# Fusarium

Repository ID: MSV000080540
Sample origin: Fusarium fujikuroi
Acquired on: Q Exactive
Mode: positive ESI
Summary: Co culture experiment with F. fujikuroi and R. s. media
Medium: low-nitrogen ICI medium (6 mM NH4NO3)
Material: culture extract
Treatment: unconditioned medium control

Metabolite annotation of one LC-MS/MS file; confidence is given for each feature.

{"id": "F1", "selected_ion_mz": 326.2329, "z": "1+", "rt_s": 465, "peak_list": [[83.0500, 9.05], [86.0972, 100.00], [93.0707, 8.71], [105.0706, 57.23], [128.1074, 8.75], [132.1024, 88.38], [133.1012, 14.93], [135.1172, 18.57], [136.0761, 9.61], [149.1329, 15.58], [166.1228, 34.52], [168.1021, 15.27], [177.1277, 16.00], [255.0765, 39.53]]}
Ion C18H32NO4+, likely [M+H]+ of C18H31NO4; structure open. Class: Carboxylic acids and derivatives. Estimated probability 0.95.
Fragment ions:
177.1277: C12H17O+
168.1021: C9H14NO2+
166.1228: C10H16NO+
149.1329: C11H17+
136.0761: C8H10NO+
135.1172: C10H15+
133.1012: C10H13+
132.1024: C6H14NO2+
128.1074: C7H14NO+
105.0706: C8H9+
93.0707: C7H9+
86.0972: C5H12N+
83.0500: C5H7O+

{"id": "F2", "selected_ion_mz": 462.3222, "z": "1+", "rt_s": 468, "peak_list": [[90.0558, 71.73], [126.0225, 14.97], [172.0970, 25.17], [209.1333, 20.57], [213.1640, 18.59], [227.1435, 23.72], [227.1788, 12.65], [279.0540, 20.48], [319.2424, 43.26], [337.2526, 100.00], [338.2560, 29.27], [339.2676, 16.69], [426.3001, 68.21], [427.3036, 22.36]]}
Ion formula C27H44NO5+; adduct and structure open. Class: Steroids and steroid derivatives. Estimated probability 0.99.
Fragment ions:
426.3001: C27H40NO3+ (loss of 2 H2O)
339.2676: C24H35O+
337.2526: C24H33O+
319.2424: C24H31+
227.1788: C17H23+
227.1435: C16H19O+
213.1640: C16H21+
209.1333: C16H17+
172.0970: C8H14NO3+
90.0558: C3H8NO2+

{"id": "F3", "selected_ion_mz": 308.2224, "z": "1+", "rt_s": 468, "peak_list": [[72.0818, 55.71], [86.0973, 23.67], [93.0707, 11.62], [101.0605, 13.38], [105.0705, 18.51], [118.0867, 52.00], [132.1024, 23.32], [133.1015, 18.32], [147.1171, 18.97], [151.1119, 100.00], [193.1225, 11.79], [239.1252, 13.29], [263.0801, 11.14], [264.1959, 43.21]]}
Ion C18H30NO3+, likely [M+H]+ of C18H29NO3; structure open. Estimated probability 0.84.
Fragment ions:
264.1959: C16H26NO2+ (loss of C2H4O)
193.1225: C12H17O2+
151.1119: C10H15O+
147.1171: C11H15+
133.1015: C10H13+
132.1024: C6H14NO2+
118.0867: C5H12NO2+
105.0705: C8H9+
101.0605: C5H9O2+
93.0707: C7H9+
86.0973: C5H12N+
72.0818: C4H10N+

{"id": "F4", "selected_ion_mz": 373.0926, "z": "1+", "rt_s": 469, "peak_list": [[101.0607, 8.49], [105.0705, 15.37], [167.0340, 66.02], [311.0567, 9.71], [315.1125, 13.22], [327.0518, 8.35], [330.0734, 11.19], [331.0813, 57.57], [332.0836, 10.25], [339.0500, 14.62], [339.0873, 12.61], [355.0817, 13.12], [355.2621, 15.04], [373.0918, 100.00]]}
Level 4: C19H16O8 | [M+H]+.
Fragment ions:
373.0918: C19H17O8+ precursor
355.0817: C19H15O7+ (loss of H2O)
339.0500: C18H11O7+ (loss of CH6O)
331.0813: C17H15O7+ (loss of C2H2O)
330.0734: C17H14O7+•
327.0518: C17H11O7+ (loss of C2H6O)
311.0567: C17H11O6+ (loss of C2H6O2)
167.0340: C8H7O4+
105.0705: C8H9+
101.0607: C5H9O2+

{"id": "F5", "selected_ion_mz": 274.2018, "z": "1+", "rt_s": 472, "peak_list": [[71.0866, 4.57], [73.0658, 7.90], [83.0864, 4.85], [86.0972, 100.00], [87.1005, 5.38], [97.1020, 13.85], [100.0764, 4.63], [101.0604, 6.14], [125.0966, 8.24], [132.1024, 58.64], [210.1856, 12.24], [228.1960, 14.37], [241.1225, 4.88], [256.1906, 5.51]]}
Level 3: related to the [M+H]+ ion of 3-hydroxypentanoyl leucine, CCC(O)CC(=O)NC(CC(C)C)C(=O)O, with +C3H6 (+42.0470 Da). Formula C14H27NO4, [M+H]+. The formula is firmer than the structure.
Fragment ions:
256.1906: C14H26NO3+ (loss of H2O)
228.1960: C13H26NO2+ (loss of CH2O2)
210.1856: C13H24NO+ (loss of CH2O2 + H2O)
132.1024: C6H14NO2+
125.0966: C8H13O+
101.0604: C5H9O2+
100.0764: C5H10NO+
97.1020: C7H13+
86.0972: C5H12N+

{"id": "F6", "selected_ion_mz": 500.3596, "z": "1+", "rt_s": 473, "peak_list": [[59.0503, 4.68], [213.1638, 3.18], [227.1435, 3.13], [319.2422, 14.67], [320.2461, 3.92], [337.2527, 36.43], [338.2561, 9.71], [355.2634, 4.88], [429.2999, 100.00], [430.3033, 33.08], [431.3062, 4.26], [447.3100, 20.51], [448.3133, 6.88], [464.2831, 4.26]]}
Ion C27H50NO7+, likely [M+NH4]+ of C27H46O7; structure open. Estimated probability 0.98.
Structure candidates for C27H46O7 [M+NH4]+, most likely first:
0.09 CC(CCC(=O)OCC(O)CO)C1CCC2C3C(O)CC4CC(O)CCC4(C)C3CC(O)C12C (in silico)
0.03 CC(CCC(=O)OC(CO)CO)C1CCC2C3C(O)CC4CC(O)CCC4(C)C3CC(O)C12C (in silico)
0.88 not listed
Fragment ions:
447.3100: C27H43O5+ (loss of 2 H2O + NH3)
429.2999: C27H41O4+ (loss of H9NO3)
355.2634: C24H35O2+
337.2527: C24H33O+
59.0503: C3H7O+

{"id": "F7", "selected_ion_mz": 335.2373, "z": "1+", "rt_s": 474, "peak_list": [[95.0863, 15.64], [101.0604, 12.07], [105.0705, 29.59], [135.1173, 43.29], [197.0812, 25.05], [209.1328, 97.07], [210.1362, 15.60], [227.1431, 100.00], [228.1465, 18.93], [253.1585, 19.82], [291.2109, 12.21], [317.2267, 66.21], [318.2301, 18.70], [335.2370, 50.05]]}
Best ion formula, uncertain: C24H31O+. May be an in-source fragment. Estimated probability 0.69.
Fragment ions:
335.2370: C24H31O+ precursor
317.2267: C24H29+ (loss of H2O)
291.2109: C22H27+ (loss of C2H4O)
253.1585: C18H21O+ (loss of C6H10)
227.1431: C16H19O+
209.1328: C16H17+
135.1173: C10H15+
105.0705: C8H9+
95.0863: C7H11+

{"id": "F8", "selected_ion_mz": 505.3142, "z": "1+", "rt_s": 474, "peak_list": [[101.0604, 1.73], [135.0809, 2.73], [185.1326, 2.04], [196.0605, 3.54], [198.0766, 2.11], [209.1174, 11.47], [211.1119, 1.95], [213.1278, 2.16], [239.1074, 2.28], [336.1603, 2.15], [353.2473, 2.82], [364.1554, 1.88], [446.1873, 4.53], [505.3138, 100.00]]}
Ion C27H46NaO7+, likely [M+Na]+ of C27H46O7; structure open. This ion alone may not settle the call. Estimated probability 0.90.
Fragment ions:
505.3138: C27H46NaO7+ precursor
239.1074: C16H15O2+
213.1278: C15H17O+
211.1119: C15H15O+
209.1174: C12H17O3+
185.1326: C14H17+
135.0809: C9H11O+
101.0604: C5H9O2+

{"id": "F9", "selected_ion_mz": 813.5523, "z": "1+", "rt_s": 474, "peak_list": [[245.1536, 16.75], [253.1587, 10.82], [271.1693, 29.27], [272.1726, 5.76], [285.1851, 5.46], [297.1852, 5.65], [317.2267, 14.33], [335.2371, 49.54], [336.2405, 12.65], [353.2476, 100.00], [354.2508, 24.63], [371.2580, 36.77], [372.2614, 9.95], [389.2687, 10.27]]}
Ion formula C48H77O10+; adduct and structure open. Class: Steroids and steroid derivatives. Estimated probability 1.00.
Structure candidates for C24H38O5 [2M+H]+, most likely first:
0.30 3-alpha-7-beta-12-keto, CC(CCC(=O)O)C1CCC2C3C(O)CC4CC(O)CCC4(C)C3CC(=O)C12C
0.70 not listed
Fragment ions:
389.2687: C24H37O4+
371.2580: C24H35O3+
353.2476: C24H33O2+
335.2371: C24H31O+
317.2267: C24H29+
297.1852: C20H25O2+
285.1851: C19H25O2+
271.1693: C18H23O2+
253.1587: C18H21O+
245.1536: C16H21O2+

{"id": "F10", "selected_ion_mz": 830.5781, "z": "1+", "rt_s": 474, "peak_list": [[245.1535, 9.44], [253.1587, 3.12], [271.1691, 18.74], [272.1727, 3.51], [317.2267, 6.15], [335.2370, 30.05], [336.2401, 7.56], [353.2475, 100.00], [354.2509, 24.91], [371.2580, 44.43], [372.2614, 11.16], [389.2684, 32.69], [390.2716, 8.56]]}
Ion formula C48H80NO10+; adduct and structure open. This ion alone may not settle the call. Estimated probability 0.92.
Fragment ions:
389.2684: C24H37O4+
371.2580: C24H35O3+
353.2475: C24H33O2+
335.2370: C24H31O+
317.2267: C24H29+
271.1691: C18H23O2+
245.1535: C16H21O2+

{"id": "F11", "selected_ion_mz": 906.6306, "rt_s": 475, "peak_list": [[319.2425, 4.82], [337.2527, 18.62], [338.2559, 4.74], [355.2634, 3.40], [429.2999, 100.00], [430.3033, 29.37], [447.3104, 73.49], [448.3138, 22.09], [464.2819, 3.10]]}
Unknown.

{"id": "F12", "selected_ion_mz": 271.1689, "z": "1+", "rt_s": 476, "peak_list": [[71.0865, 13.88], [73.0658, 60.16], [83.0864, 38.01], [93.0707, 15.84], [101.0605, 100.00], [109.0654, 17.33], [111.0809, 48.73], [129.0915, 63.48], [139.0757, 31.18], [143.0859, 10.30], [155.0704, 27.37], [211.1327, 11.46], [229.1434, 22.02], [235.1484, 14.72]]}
Ion formula C18H23O2+; adduct and structure open. Estimated probability 0.96.
Fragment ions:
235.1484: C18H19+ (loss of 2 H2O)
143.0859: C11H11+
139.0757: C8H11O2+
129.0915: C7H13O2+
111.0809: C7H11O+
109.0654: C7H9O+
101.0605: C5H9O2+
93.0707: C7H9+
83.0864: C6H11+
73.0658: C4H9O+
71.0865: C5H11+

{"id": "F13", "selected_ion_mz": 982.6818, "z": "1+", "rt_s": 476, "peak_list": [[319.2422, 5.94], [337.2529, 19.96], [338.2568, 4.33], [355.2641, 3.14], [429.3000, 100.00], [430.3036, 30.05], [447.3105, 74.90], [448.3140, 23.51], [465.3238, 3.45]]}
Ion C54H96NO14+, likely [2M+NH4]+ of C27H46O7; structure open. This ion alone may not settle the call. Estimated probability 0.92.
Fragment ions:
447.3105: C27H43O5+
429.3000: C27H41O4+
337.2529: C24H33O+
319.2422: C24H31+

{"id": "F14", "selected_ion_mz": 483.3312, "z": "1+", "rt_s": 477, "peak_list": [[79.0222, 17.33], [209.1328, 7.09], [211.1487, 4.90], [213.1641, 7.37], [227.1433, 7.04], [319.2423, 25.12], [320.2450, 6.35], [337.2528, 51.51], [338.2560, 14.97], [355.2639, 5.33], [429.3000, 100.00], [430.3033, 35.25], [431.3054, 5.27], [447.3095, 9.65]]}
Ion C27H47O7+, likely [M+H]+ of C27H46O7; structure open. Estimated probability 0.97.
Structure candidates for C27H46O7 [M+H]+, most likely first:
0.15 CC(CCC(=O)OCC(O)CO)C1CCC2C3C(O)CC4CC(O)CCC4(C)C3CC(O)C12C (in silico)
0.05 CC(CCC(=O)OC(CO)CO)C1CCC2C3C(O)CC4CC(O)CCC4(C)C3CC(O)C12C (in silico)
0.80 not listed
Fragment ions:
447.3095: C27H43O5+ (loss of 2 H2O)
429.3000: C27H41O4+ (loss of 3 H2O)
355.2639: C24H35O2+
337.2528: C24H33O+
319.2423: C24H31+
227.1433: C16H19O+
213.1641: C16H21+
211.1487: C16H19+
209.1328: C16H17+

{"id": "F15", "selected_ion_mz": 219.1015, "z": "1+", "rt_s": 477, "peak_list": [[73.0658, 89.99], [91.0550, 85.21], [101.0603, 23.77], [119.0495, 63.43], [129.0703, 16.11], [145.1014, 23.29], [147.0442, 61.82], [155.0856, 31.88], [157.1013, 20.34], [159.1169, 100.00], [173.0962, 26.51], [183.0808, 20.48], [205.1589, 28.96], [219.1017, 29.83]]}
Ion formula C13H15O3+; adduct and structure open. Estimated probability 1.00.
Fragment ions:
219.1017: C13H15O3+ precursor
183.0808: C13H11O+ (loss of 2 H2O)
173.0962: C12H13O+ (loss of CH2O2)
157.1013: C12H13+ (loss of CH2O3)
155.0856: C12H11+ (loss of CH2O2 + H2O)
147.0442: C9H7O2+ (loss of C4H8O)
145.1014: C11H13+ (loss of C2H2O3)
129.0703: C10H9+ (loss of C3H6O3)
119.0495: C8H7O+
101.0603: C5H9O2+
91.0550: C7H7+
73.0658: C4H9O+

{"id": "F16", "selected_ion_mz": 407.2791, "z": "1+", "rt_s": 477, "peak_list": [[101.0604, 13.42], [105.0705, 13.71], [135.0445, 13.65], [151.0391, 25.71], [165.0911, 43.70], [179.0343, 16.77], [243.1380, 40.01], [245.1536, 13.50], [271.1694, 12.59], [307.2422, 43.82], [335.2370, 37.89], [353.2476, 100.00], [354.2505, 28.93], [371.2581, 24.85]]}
C24H38O5, [M+H]+: 3-alpha-7-beta-12-keto or an isomer (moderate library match). CC(CCC(=O)O)C1CCC2C3C(O)CC4CC(O)CCC4(C)C3CC(=O)C12C.
Fragment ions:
371.2581: C24H35O3+ (loss of 2 H2O)
353.2476: C24H33O2+ (loss of 3 H2O)
335.2370: C24H31O+ (loss of H8O4)
307.2422: C23H31+
245.1536: C16H21O2+
105.0705: C8H9+

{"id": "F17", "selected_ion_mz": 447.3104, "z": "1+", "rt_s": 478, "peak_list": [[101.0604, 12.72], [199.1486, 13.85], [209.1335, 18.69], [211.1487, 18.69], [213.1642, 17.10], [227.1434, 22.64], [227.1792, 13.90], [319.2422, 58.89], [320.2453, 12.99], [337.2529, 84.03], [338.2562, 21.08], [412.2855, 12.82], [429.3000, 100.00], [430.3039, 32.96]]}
Ion formula C27H43O5+; adduct and structure open. Class: Steroids and steroid derivatives. Estimated probability 0.99. Possibly an in-source product of F11.
Fragment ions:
429.3000: C27H41O4+ (loss of H2O)
337.2529: C24H33O+
319.2422: C24H31+
227.1792: C17H23+
227.1434: C16H19O+
213.1642: C16H21+
211.1487: C16H19+
209.1335: C16H17+
199.1486: C15H19+
101.0604: C5H9O2+

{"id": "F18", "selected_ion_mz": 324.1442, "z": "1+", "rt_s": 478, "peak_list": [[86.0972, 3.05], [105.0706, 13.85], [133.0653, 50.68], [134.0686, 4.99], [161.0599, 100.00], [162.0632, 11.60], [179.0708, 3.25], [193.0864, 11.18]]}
Ion formula C16H22NO6+; adduct and structure open. Estimated probability 0.99.
Fragment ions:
193.0864: C11H13O3+
161.0599: C10H9O2+
133.0653: C9H9O+
105.0706: C8H9+

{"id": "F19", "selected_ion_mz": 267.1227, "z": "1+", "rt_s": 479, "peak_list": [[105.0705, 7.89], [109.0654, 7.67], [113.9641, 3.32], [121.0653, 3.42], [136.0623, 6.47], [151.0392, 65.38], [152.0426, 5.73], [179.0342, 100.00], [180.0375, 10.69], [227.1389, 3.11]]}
Ion C14H19O5+, likely [M+H]+ of C14H18O5; structure open. Estimated probability 0.94.
Fragment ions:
179.0342: C9H7O4+ (loss of C5H12O)
151.0392: C8H7O3+
109.0654: C7H9O+
105.0705: C8H9+

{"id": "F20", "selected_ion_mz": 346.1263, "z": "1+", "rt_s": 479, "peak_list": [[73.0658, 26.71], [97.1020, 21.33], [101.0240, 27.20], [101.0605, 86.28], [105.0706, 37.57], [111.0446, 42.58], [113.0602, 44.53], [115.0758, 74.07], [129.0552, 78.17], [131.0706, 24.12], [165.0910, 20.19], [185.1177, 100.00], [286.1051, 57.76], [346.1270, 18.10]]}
Ion formula C16H21NNaO6+; adduct and structure open. This ion alone may not settle the call. Estimated probability 0.97.
Fragment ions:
346.1270: C16H21NNaO6+ precursor
286.1051: C14H17NNaO4+ (loss of C2H4O2)
185.1177: C10H17O3+
165.0910: C10H13O2+
131.0706: C6H11O3+
129.0552: C6H9O3+
115.0758: C6H11O2+
113.0602: C6H9O2+
111.0446: C6H7O2+
105.0706: C8H9+
101.0605: C5H9O2+
101.0240: C4H5O3+
97.1020: C7H13+
73.0658: C4H9O+

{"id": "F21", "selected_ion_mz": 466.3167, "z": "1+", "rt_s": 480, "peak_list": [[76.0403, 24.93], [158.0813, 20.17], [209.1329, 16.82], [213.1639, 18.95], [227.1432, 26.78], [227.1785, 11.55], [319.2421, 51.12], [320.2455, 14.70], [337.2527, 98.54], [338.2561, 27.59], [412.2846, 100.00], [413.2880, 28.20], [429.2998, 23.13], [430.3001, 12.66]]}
C26H43NO6, [M+H]+: glycocholic acid or an isomer (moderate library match). CC(CCC(=O)NCC(=O)O)C1CCC2C3C(O)CC4CC(O)CCC4(C)C3CC(O)C12C.
Fragment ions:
412.2846: C26H38NO3+ (loss of 3 H2O)
337.2527: C24H33O+
319.2421: C24H31+
227.1432: C16H19O+
213.1639: C16H21+
209.1329: C16H17+
158.0813: C7H12NO3+
76.0403: C2H6NO2+

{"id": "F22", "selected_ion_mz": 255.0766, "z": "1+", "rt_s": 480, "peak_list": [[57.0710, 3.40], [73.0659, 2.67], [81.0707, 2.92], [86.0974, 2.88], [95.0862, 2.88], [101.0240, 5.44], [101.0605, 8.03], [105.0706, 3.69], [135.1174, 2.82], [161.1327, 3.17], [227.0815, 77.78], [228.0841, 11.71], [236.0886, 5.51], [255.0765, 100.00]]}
Best ion formula, uncertain: C14H11N2O3+. Estimated probability 0.60.
Fragment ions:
255.0765: C14H11N2O3+ precursor
227.0815: C13H11N2O2+ (loss of CO)
101.0240: C4H5O3+

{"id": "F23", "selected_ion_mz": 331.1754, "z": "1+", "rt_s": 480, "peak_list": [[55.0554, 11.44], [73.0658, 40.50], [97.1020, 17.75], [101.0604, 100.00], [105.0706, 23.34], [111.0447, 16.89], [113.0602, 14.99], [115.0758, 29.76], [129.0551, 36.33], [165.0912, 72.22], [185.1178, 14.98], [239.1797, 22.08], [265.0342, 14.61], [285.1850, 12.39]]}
Ion formula C16H27O7+; adduct and structure open. This ion alone may not settle the call. Estimated probability 0.90.
Fragment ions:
185.1178: C10H17O3+
165.0912: C10H13O2+
129.0551: C6H9O3+
115.0758: C6H11O2+
113.0602: C6H9O2+
111.0447: C6H7O2+
105.0706: C8H9+
101.0604: C5H9O2+
97.1020: C7H13+
73.0658: C4H9O+
55.0554: C4H7+

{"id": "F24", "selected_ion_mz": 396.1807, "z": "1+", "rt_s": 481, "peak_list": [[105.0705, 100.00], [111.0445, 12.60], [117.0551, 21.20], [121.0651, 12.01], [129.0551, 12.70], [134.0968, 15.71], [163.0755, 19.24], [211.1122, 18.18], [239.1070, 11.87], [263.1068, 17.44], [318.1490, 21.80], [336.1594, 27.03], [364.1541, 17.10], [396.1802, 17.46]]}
Ion formula C23H26NO5+; adduct and structure open. Estimated probability 0.99.
Fragment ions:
396.1802: C23H26NO5+ precursor
364.1541: C22H22NO4+ (loss of CH4O)
336.1594: C21H22NO3+ (loss of C2H4O2)
318.1490: C21H20NO2+ (loss of C2H6O3)
263.1068: C18H15O2+
239.1070: C16H15O2+
211.1122: C15H15O+
163.0755: C10H11O2+
134.0968: C9H12N+
129.0551: C6H9O3+
121.0651: C8H9O+
117.0551: C5H9O3+
111.0445: C6H7O2+
105.0705: C8H9+

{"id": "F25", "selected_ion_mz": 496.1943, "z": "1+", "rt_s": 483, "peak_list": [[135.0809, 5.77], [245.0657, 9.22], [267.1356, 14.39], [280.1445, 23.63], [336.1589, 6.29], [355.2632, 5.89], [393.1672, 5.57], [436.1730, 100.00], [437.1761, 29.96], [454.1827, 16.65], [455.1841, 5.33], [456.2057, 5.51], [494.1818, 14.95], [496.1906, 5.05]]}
Ion C25H31NNaO8+, likely [M+Na]+ of C25H31NO8; structure open. Estimated probability 0.92.
Fragment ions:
496.1906: C25H31NNaO8+ precursor
456.2057: C25H30NO7+ (loss of HNaO)
454.1827: C23H29NNaO7+ (loss of C2H2O)
436.1730: C23H27NNaO6+ (loss of C2H4O2)
393.1672: C22H26NaO5+
280.1445: C17H21NaO2+•
267.1356: C16H20NaO2+
245.0657: C10H13O7+
135.0809: C9H11O+

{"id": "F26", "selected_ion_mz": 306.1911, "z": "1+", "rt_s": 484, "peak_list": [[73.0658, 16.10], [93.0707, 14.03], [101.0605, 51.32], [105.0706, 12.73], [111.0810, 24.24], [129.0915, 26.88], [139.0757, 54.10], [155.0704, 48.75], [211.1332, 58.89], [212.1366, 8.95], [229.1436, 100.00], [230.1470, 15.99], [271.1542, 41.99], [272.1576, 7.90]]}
Ion C14H28NO6+, likely [M+NH4]+ of C14H24O6; structure open. Estimated probability 0.99.
Fragment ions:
271.1542: C14H23O5+ (loss of H2O + NH3)
229.1436: C12H21O4+ (loss of C2H7NO2)
211.1332: C12H19O3+ (loss of C2H9NO3)
155.0704: C8H11O3+
139.0757: C8H11O2+
129.0915: C7H13O2+
111.0810: C7H11O+
105.0706: C8H9+
101.0605: C5H9O2+
93.0707: C7H9+
73.0658: C4H9O+

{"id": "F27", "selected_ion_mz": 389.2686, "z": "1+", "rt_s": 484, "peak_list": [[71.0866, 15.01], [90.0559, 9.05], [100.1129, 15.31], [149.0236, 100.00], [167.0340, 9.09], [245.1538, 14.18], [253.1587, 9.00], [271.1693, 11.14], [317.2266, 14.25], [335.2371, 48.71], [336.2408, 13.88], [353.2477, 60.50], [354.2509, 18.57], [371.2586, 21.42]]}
Ion formula C24H37O4+; adduct and structure open. Estimated probability 1.00.
Fragment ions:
371.2586: C24H35O3+ (loss of H2O)
353.2477: C24H33O2+ (loss of 2 H2O)
335.2371: C24H31O+ (loss of 3 H2O)
317.2266: C24H29+ (loss of H8O4)
271.1693: C18H23O2+
245.1538: C16H21O2+
167.0340: C8H7O4+
149.0236: C8H5O3+
71.0866: C5H11+

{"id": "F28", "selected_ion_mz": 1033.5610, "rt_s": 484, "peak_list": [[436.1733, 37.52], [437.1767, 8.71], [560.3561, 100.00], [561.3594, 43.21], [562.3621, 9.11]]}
Not annotated.

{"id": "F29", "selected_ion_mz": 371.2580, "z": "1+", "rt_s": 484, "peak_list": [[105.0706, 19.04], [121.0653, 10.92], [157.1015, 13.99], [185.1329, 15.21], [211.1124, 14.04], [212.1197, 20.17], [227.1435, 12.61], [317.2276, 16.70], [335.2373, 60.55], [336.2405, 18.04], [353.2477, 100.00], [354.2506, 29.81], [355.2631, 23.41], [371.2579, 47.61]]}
Ion formula C24H35O3+; adduct and structure open. Class: Steroids and steroid derivatives. Estimated probability 1.00. Possibly an in-source product of F27.
Fragment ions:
371.2579: C24H35O3+ precursor
353.2477: C24H33O2+ (loss of H2O)
335.2373: C24H31O+ (loss of 2 H2O)
317.2276: C24H29+ (loss of 3 H2O)
227.1435: C16H19O+
212.1197: C15H16O+•
211.1124: C15H15O+
185.1329: C14H17+
157.1015: C12H13+
121.0653: C8H9O+
105.0706: C8H9+

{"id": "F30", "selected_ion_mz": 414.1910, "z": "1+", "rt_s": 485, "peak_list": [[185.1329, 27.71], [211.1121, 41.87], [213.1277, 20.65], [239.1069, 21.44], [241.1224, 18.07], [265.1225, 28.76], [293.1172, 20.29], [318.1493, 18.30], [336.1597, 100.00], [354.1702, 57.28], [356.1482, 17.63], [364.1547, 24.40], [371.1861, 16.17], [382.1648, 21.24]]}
Ion formula C23H28NO6+; adduct and structure open. Estimated probability 0.99.
Fragment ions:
382.1648: C22H24NO5+ (loss of CH4O)
371.1861: C22H27O5+ (loss of HNCO)
364.1547: C22H22NO4+ (loss of CH6O2)
354.1702: C21H24NO4+ (loss of C2H4O2)
336.1597: C21H22NO3+ (loss of C2H6O3)
318.1493: C21H20NO2+ (loss of C2H8O4)
293.1172: C19H17O3+
265.1225: C18H17O2+
241.1224: C16H17O2+
239.1069: C16H15O2+
213.1277: C15H17O+
211.1121: C15H15O+
185.1329: C14H17+
